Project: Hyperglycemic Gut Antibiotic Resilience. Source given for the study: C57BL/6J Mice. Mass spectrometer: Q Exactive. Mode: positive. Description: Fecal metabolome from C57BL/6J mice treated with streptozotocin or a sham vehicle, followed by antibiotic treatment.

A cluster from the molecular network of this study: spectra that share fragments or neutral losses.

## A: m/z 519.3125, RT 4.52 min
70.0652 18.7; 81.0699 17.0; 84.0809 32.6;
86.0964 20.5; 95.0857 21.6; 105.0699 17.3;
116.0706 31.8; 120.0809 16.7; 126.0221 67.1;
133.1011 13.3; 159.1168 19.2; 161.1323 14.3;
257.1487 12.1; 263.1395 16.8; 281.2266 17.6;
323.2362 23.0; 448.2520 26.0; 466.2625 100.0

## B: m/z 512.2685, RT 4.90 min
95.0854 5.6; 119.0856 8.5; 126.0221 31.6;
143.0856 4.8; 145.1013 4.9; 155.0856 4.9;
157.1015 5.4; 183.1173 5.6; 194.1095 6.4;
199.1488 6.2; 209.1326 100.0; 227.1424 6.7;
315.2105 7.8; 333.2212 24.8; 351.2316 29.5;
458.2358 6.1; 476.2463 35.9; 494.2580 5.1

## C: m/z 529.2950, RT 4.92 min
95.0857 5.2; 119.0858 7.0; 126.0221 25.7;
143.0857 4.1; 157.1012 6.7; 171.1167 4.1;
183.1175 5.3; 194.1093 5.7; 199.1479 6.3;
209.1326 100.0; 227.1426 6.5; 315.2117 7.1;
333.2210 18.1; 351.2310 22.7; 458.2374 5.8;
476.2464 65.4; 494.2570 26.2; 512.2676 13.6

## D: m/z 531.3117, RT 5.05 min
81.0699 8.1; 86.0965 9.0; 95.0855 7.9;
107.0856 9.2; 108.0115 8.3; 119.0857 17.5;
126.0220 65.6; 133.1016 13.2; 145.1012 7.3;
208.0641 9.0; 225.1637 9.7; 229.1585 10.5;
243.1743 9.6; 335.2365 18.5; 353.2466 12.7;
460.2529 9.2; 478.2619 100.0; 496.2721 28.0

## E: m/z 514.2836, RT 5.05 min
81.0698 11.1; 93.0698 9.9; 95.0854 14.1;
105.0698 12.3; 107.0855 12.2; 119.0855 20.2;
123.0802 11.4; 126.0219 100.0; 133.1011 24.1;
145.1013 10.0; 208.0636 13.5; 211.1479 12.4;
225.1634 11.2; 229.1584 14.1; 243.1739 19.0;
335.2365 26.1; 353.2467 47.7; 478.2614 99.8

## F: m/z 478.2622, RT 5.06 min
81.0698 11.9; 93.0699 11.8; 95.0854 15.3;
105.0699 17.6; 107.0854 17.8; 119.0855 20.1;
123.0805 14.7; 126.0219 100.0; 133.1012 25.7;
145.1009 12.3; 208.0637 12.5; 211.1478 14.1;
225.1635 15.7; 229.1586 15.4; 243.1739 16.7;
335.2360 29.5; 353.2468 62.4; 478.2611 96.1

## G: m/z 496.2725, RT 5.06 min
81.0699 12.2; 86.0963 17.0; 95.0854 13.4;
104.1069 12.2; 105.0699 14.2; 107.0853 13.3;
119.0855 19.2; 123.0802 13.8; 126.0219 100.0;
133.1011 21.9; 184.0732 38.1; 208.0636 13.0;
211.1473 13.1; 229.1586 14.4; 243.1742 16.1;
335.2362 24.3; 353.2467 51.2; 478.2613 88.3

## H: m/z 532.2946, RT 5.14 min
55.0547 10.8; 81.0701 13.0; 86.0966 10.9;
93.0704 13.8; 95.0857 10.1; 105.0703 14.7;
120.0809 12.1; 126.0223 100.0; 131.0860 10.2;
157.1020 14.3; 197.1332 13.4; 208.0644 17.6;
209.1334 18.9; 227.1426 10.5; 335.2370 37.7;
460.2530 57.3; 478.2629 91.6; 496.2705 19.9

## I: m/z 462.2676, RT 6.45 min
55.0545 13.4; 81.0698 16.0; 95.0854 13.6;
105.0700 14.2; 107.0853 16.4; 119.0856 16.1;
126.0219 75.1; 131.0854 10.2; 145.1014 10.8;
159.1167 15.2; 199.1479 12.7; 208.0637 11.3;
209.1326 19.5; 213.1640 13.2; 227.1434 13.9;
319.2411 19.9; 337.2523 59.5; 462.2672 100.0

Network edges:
G to E: +18.0111, +H2O
F to G: +18.0102, +H2O
G to D: +35.0392, +H5NO
B to E: +2.0151, +H2
I to F: +15.9946, +O
D to H: +0.9829, +O -HN
C to D: +2.0167, +H2
A to D: +11.9992, +C

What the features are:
G: Level 2: C26H41NO6S | [M+H]+ | CC(CCC(=O)NCCS(=O)(=O)O)C1CCC2C3C=CC4CC(=O)CCC4(C)C3CC(O)C12C
E: Composition C26H44NO7S+; not identified further. Likely class: Steroids and steroid derivatives.
F: Composition C26H40NO5S+; not identified further. Likely class: Steroids and steroid derivatives. Possibly an in-source product of E.
D: Composition C26H47N2O7S+; not identified further. Likely class: Steroids and steroid derivatives.
B: Composition C26H42NO7S+; not identified further. Likely class: Steroids and steroid derivatives.
I: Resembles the [M+H-2H2O]+ spectrum of Taurocholic acid (CC(CCC(=O)NCCS(=O)(=O)O)C1CCC2C3C(O)CC4CC(O)CCC4(C)C3CC(O)C12C, m/z 480.2778); the precursor differs by -H2O. That gives C26H40NO4S+. The link is tentative.
H: Likely formula C26H45NO8S ([M+H]+, ion C26H46NO8S+). Likely class: Steroids and steroid derivatives. (p = 0.95)
C: Likely formula C26H41NO7S ([M+NH4]+, ion C26H45N2O7S+). Likely class: Steroids and steroid derivatives.
A: Likely formula C25H43NO7S ([M+NH4]+, ion C25H47N2O7S+). Likely class: Steroids and steroid derivatives.
